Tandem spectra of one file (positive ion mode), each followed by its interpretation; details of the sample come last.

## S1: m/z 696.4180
strong (>30%): 696.418 [precursor]
medium (5-30%): 210.149 [C12H20NO2+] 553.362 [C31H50N2NaO5+]
weak (<5%): 100.112 [C6H14N+] 195.074 200.165 [C11H22NO2+] 221.053 [C8H10N2NaO4+] 222.061 224.128 [C12H18NO3+] 228.159 [C12H22NO3+] 242.139 [C12H20NO4+] 269.111 [C10H18N2NaO5+] 277.116 [C12H18N2NaO4+] 292.127 [C12H19N3NaO4+] 338.132 [C13H21N3NaO6+] 364.111 365.118 [C25H17O3+] 399.287 420.174 [C18H27N3NaO7+] 450.295 468.308 535.350 [C31H48N2NaO4+] 554.364
What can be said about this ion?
Likely formula C37H59N3O8 ([M+Na]+, ion C37H59N3NaO8+). Class: Peptidomimetics. Estimated probability 0.93. Retention time: 7.3 min.
Chance of each structure for C37H59N3O8 [M+Na]+: Fusaristatin B, C=C1NC(=O)C(C)C(CCC(C)C(=O)C=CC(C)=CCCC(C)CCCCCC)OC(=O)C(CCCC(=O)O)NC(=O)C(C)CNC1=O, p=0.49; other, p=0.51

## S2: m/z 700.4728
strong (>30%): 100.112 [C6H14N+] 200.165 [C11H22NO2+] 228.160 [C12H22NO3+]
medium (5-30%): 184.073 210.149 [C12H20NO2+] 229.163 328.212 [C17H30NO5+] 455.312 [C24H43N2O6+]
weak (<5%): 101.115 201.168
What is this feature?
Likely formula C36H65N3O10 ([M+H]+, ion C36H66N3O10+). Class: Peptidomimetics. Estimated probability 0.91. Retention time: 7.4 min.

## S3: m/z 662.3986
strong (>30%): 662.398 [precursor]
medium (5-30%): 336.178 [C16H27NNaO5+]
weak (<5%): 86.096 [C5H12N+] 196.134 [C11H18NO2+] 218.115 [C11H17NNaO2+] 232.131 [C12H19NNaO2+] 236.126 [C11H19NNaO3+] 308.148 [C14H23NNaO5+] 322.162 337.181 350.193 354.189 [C16H29NNaO6+] 435.246 [C21H36N2NaO6+] 449.262 [C22H38N2NaO6+] 477.254 535.300 549.315 [C27H46N2NaO8+] 550.317
What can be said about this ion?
Ion formula C33H57N3NaO9+; adduct and structure open. Class: Peptidomimetics. Estimated probability 1.00. Retention time: 7.4 min.

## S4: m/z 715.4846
strong (>30%): 100.112 [C6H14N+] 168.102 [C9H14NO2+] 210.149 [C12H20NO2+] 228.160 [C12H22NO3+]
medium (5-30%): 158.118 [C8H16NO2+] 186.113 [C9H16NO3+] 198.149 [C11H20NO2+] 200.165 [C11H22NO2+] 211.152 226.144 [C12H20NO3+] 244.154 [C12H22NO4+] 286.165 [C14H24NO5+] 328.212 [C17H30NO5+] 455.312 [C24H43N2O6+] 640.417 [C33H58N3O9+ (C3H9NO lost)] 698.458 [C36H64N3O10+ (NH3 lost)]
weak (<5%): 229.163 306.279 [C20H36NO+] 326.196 344.206 453.297 513.317 680.446 699.460
What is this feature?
Likely formula C36H63N3O10 ([M+NH4]+, ion C36H67N4O10+). Class: Peptidomimetics. Estimated probability 0.90. Retention time: 7.4 min.

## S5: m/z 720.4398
strong (>30%): 720.440 [precursor]
medium (5-30%): 662.398 [C33H57N3NaO9+ (C3H6O lost)]
weak (<5%): 87.044 [C4H7O2+] 100.112 [C6H14N+] 135.080 [C9H11O+] 141.052 [C5H10NaO3+] 177.089 [C9H14NaO2+] 184.073 [C10H11NNaO+] 210.149 [C12H20NO2+] 232.131 [C12H19NNaO2+] 250.142 [C12H21NNaO3+] 268.152 [C12H23NNaO4+] 308.147 [C14H23NNaO5+] 308.295 [C20H38NO+] 309.301 326.156 [C11H24N3O8+] 350.194 [C17H29NNaO5+] 366.189 [C17H29NNaO6+] 368.204 384.199 412.159 [C17H27NNaO9+] 465.132 495.305 531.339 [C28H48N2NaO6+] 535.300 593.341 [C29H50N2NaO9+] 594.348 609.261 637.288 663.401 680.310
Identity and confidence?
Likely formula C36H63N3O10 ([M+Na]+, ion C36H63N3NaO10+). Class: Peptidomimetics. Estimated probability 0.97. Retention time: 7.5 min.

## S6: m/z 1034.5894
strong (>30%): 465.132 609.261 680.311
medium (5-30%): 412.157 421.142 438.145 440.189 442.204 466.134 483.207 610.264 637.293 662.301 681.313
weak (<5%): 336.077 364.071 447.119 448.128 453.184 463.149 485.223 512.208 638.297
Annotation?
Unassigned. Retention time: 7.5 min.

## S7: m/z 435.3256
strong (>30%): 251.180 [C19H23+] 435.326 [precursor]
medium (5-30%): 69.070 [C5H9+] 81.070 [C6H9+] 83.086 [C6H11+] 95.086 [C7H11+] 109.101 [C8H13+] 121.101 [C9H13+] 123.117 [C9H15+] 145.101 [C11H13+] 179.143 [C12H19O+] 195.117 [C15H15+] 207.117 [C16H15+] 209.132 [C16H17+] 221.133 [C17H17+] 235.148 [C18H19+] 249.164 [C19H21+] 252.183 253.196 [C19H25+] 277.195 [C21H25+] 278.201 393.279 [C27H37O2+ (C3H6 lost)] 405.315 [C29H41O+ (CH2O lost)] 417.316 [C30H41O+ (H2O lost)]
weak (<5%): 107.086 [C8H11+] 119.085 [C9H11+] 143.085 [C11H11+] 147.117 [C11H15+] 157.101 [C12H13+] 161.133 [C12H17+] 183.117 [C14H15+] 193.101 [C15H13+] 197.133 [C15H17+] 223.148 [C17H19+] 263.179 [C20H23+] 394.282
What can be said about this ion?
Ion formula C30H43O2+; adduct and structure open. Estimated probability 0.98. Retention time: 7.6 min.

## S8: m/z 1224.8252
strong (>30%): 1224.832 [precursor]
medium (5-30%): 1084.746 1112.741 1113.745
weak (<5%): 377.253 504.350 561.374 575.388 646.426 705.462 731.480 773.527 787.538 815.569 832.560 833.561 858.571 886.612 1013.710 1085.747 1178.826 [C61H109N11NaO10+ (CH2O2 lost)] 1196.840 [C61H111N11NaO11+ (CO lost)] 1197.839 1206.824 [C62H109N11NaO11+ (H2O lost)] 1207.820
What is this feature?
Likely formula C62H111N11O12 ([M+Na]+, ion C62H111N11NaO12+). Estimated probability 1.00. Retention time: 7.7 min.
Chance of each structure for C62H111N11O12 [M+Na]+: CC=CCC(C)C(O)C1C(=O)NC(CC)C(=O)N(C)CC(=O)N(C)C(CC(C)C)C(=O)NC(C(C)C)C(=O)N(C)C(CC(C)C)C(=O)NC(C)C(=O)N(C)CC(=O)N(C)C(CC(C)C)C(=O)N(C)C(CC(C)C)C(=O)N(C)C(C(C)C)C(=O)N1C, p=0.08; CC=CCC(C)C(O)C1C(=O)NC(CC)C(=O)N(C)CC(=O)N(C)C(C)C(=O)NC(C(C)C)C(=O)N(C)C(CC(C)C)C(=O)NC(CC(C)C)C(=O)NC(C)C(=O)N(C)C(CC(C)C)C(=O)N(C)C(CC(C)C)C(=O)N(C)C(C(C)C)C(=O)N1C, p=0.05; CC=CCC(C)C(O)C1C(=O)NC(CC)C(=O)N(C)CC(=O)N(C)C(C(C)CC)C(=O)NC(C(C)C)C(=O)N(C)C(CC(C)C)C(=O)NC(C)C(=O)NC(C)C(=O)N(C)C(CC(C)C)C(=O)N(C)C(CC(C)C)C(=O)N(C)C(C(C)C)C(=O)N1C, p=0.05; CC=CCC(C)C(O)C1C(=O)NC(CC)C(=O)N(C)CC(=O)N(CC)C(C(C)C)C(=O)NC(C(C)C)C(=O)N(C)C(CC(C)C)C(=O)NC(C)C(=O)NC(C)C(=O)N(C)C(CC(C)C)C(=O)N(C)C(CC(C)C)C(=O)N(C)C(C(C)C)C(=O)N1C, p=0.05; other, p=0.77

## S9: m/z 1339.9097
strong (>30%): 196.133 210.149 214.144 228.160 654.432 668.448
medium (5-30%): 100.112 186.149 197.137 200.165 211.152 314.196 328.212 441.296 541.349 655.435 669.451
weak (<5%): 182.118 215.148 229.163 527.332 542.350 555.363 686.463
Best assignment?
Not annotated. Retention time: 7.8 min.

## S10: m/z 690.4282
strong (>30%): 690.428 [precursor]
medium (5-30%): 336.178 350.193
weak (<5%): 100.112 [C6H14N+] 182.154 [C11H20NO+] 196.133 [C11H18NO2+] 210.149 [C12H20NO2+] 218.115 [C11H17NNaO2+] 232.131 [C12H19NNaO2+] 236.126 [C11H19NNaO3+] 250.141 [C12H21NNaO3+] 351.197 354.188 368.204 463.277 [C23H40N2NaO6+] 477.293 [C24H42N2NaO6+] 563.330 [C28H48N2NaO8+] 577.345 [C29H50N2NaO8+]
What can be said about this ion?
Ion formula C35H61N3NaO9+; adduct and structure open. Class: Peptidomimetics. Estimated probability 0.91. Retention time: 7.8 min.

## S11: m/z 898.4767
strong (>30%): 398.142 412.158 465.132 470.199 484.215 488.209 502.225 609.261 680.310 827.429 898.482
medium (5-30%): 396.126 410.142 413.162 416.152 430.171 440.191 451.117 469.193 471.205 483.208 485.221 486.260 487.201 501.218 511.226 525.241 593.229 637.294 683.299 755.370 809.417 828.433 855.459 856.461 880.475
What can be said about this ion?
No confident match or formula. Retention time: 8.3 min.

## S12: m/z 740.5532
strong (>30%): 309.279 [C20H37O2+]
medium (5-30%): 89.060 [C4H9O2+] 133.086 [C6H13O3+] 210.149 [C12H20NO2+] 310.282 599.504
weak (<5%): 67.054 69.070 81.070 [C6H9+] 83.086 95.086 [C7H11+] 177.112 [C8H17O4+]
Best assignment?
Likely formula C38H74O12 ([M+NH4]+, ion C38H78NO12+). Class: Fatty Acyls. Estimated probability 0.98. Retention time: 8.4 min.
Chance of each structure for C38H74O12 [M+NH4]+: CCCCCCCCC=CCCCCCCCC(=O)OCCOCCOCCOCCOCCOCCOCCOCCOCCOCCO (in silico), p=0.22; other, p=0.78

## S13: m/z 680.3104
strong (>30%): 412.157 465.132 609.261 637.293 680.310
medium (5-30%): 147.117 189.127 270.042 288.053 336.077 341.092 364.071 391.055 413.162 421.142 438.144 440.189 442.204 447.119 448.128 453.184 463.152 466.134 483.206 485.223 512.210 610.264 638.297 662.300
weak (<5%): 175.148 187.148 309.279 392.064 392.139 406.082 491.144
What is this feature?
No annotation. Retention time: 8.6 min.

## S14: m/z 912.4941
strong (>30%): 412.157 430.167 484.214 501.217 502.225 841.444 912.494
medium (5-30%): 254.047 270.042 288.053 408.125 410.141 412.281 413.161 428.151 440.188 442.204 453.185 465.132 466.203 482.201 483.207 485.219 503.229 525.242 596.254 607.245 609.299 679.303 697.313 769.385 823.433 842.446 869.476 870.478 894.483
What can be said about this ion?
No annotation. Retention time: 8.7 min.

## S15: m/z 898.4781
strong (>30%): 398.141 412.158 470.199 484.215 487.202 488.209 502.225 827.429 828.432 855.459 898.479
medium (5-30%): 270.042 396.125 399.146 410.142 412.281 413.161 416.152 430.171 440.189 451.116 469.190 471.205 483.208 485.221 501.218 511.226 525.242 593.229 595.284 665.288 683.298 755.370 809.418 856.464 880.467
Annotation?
No confident match or formula. Retention time: 9.0 min.

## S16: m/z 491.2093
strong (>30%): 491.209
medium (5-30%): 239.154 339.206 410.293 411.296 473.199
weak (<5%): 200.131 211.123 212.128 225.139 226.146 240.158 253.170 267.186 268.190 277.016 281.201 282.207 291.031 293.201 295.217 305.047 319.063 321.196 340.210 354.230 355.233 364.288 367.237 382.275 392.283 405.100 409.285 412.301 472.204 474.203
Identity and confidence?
No confident match or formula. Retention time: 9.2 min.

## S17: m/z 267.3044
strong (>30%): 57.070 [C4H9+] 71.086 [C5H11+] 85.101 [C6H13+]
medium (5-30%): 136.062
weak (<5%): 73.029 99.117 [C7H15+] 226.159
Which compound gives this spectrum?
Ion formula C19H39+; adduct and structure open. Estimated probability 0.95. Retention time: 9.6 min.

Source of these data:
Source: Alternaria
MS platform: Q Exactive
Time: 3 weeks
Material: fungal culture extract
Method: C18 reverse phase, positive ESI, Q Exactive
Extract: ethyl acetate
Project: Chemical and Genetic Fungal Diversity
Repository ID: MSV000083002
